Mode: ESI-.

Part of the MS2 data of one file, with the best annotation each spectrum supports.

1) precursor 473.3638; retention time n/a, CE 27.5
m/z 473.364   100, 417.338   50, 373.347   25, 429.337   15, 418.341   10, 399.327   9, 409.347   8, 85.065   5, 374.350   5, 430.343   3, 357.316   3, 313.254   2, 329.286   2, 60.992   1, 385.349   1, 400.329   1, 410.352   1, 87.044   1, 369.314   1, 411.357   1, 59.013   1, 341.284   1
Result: Composition C30H49O4-; not identified further. Confidence 0.99.
Peak formulas, by exact mass: 473.364 precursor; 429.337 C28H45O3-; 417.338 C27H45O3-; 409.347 C29H45O-; 399.327 C27H43O2-; 373.347 C26H45O-; 357.316 C25H41O-; 313.254 C22H33O-

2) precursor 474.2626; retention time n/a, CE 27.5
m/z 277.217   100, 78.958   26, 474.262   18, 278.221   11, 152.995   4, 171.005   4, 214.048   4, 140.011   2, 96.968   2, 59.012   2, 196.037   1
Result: LPE 18:3, C23H42NO7P, [M-H]-; lysophosphatidylethanolamine by its class-specific fragments. The chain is known only by its carbons and double bonds.
Peak formulas, by exact mass: 474.262 precursor; 277.217 C18H29O2-; 152.995 C3H6O5P-

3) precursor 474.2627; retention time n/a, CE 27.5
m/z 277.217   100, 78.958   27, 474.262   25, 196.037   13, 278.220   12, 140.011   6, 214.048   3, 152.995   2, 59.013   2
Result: lysophosphatidylethanolamine; LPE 18:3; C23H42NO7P; [M-H]-.
Peak formulas, by exact mass: 474.262 precursor; 277.217 C18H29O2-; 196.037 C5H11NO5P-; 140.011 C2H7NO4P-

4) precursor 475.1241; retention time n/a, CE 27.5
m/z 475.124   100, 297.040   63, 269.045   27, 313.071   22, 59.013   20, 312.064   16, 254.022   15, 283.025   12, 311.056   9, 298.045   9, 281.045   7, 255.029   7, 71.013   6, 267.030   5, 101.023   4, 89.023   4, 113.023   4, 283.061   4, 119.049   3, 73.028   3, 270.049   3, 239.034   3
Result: C23H23O11-; most likely C23H24O11 as [M-H]-. No structure assigned. Confidence 0.96.
Peak formulas, by exact mass: 475.124 precursor; 313.071 C17H13O6-; 312.064 C17H12O6-•; 311.056 C17H11O6-; 297.040 C16H9O6-; 283.061 C16H11O5-; 281.045 C16H9O5-; 269.045 C15H9O5-

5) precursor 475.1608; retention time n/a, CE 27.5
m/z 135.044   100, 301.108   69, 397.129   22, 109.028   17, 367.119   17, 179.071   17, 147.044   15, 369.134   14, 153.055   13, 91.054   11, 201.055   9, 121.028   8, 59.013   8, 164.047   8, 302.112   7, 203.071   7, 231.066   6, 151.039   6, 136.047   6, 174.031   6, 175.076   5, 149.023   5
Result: Composition C24H27O10-; not identified further. Confidence 0.91.
Peak formulas, by exact mass: 397.129 C22H21O7-; 369.134 C21H21O6-; 367.119 C21H19O6-; 301.108 C17H17O5-; 231.066 C13H11O4-; 203.071 C12H11O3-; 201.055 C12H9O3-; 179.071 C10H11O3-; 175.076 C11H11O2-; 153.055 C8H9O3-; 147.044 C9H7O2-; 135.044 C8H7O2-
